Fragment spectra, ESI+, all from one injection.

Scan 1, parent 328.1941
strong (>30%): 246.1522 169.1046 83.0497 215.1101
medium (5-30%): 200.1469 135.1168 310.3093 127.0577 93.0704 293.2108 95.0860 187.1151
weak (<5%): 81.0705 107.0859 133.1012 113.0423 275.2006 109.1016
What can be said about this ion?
Fragments: 246.1522 C12H24NO2S+, 169.1046 C10H17S+. The ion is C17H30NO3S+. (p = 0.96). tR 9.8 min.

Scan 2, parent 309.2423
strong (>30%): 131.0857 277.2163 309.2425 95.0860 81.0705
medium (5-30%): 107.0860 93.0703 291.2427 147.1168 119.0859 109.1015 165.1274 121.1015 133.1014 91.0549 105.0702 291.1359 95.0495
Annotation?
The ion is C19H33O3+. (p = 1.00). tR 9.6 min.

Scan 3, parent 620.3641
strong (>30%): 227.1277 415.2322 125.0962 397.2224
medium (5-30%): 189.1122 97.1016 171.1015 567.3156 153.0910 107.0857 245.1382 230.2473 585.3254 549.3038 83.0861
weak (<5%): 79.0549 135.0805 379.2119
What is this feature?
Best ion formula, uncertain: C30H54NO12+. tR 9.6 min.

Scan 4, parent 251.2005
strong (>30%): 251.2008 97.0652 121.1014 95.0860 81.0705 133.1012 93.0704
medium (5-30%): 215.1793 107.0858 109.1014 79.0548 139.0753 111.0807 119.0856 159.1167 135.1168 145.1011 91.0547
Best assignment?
The ion is C16H27O2+. (p = 1.00). tR 9.9 min.

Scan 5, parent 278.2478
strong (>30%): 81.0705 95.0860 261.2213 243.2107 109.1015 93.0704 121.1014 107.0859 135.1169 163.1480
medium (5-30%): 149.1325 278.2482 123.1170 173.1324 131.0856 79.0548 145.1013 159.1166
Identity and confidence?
The ion is C18H32NO+. (p = 0.96). tR 9.8 min.

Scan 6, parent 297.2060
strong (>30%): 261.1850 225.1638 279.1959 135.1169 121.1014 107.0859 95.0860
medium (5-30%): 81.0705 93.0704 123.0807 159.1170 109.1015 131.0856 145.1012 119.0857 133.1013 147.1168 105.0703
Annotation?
Fragment formulas: 279.1959 C17H27O3+, 261.1850 C17H25O2+, 225.1638 C17H21+, 135.1169 C10H15+, 107.0859 C8H11+, 95.0860 C7H11+. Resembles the [M+H-H2O]+ spectrum of FA 18:2;O3 (m/z 311.2217); the precursor differs by -CH2. Ion formula C17H29O4+. The scaffold is a hypothesis. tR 9.7 min.

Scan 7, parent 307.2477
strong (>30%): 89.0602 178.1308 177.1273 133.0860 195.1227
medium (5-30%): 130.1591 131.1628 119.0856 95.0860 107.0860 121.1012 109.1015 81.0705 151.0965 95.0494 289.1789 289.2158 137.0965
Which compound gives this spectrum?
Fragments: 195.1227 C8H19O5+, 133.0860 C6H13O3+, 89.0602 C4H9O2+. Likely formula C16H34O5 ([M+H]+, ion C16H35O5+). (p = 0.98). tR 9.5 min.
Structure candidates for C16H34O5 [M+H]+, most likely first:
- 0.42 CCCCCCCCOCCOCCOCCOCCO
- 0.58 none of these

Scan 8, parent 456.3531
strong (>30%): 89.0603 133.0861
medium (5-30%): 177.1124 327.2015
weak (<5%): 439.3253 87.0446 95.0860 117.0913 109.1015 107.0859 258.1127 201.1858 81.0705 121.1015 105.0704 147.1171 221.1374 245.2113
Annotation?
Peaks explained: 133.0861 C6H13O3+, 89.0603 C4H9O2+. Likely formula C22H46O8 ([M+NH4]+, ion C22H50NO8+). (p = 0.98). tR 9.5 min.
Structure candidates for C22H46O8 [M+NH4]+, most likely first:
- 0.50 CCCCCCCCOCCOCCOCCOCCOCCOCCOCCO
- 0.07 CCCCC(CC)COCCOCCOCCOCCOCCOCCOCCO
- 0.43 none of these

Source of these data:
Source given for the study: environmental samples
Acquired on: Q Exactive
Preparation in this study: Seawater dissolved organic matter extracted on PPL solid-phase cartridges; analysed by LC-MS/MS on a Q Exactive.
Extract: PPL solid phase extraction
Material: seawater dissolved organic matter (PPL extract)
Setting: coastal survey (MBHUI)
Title: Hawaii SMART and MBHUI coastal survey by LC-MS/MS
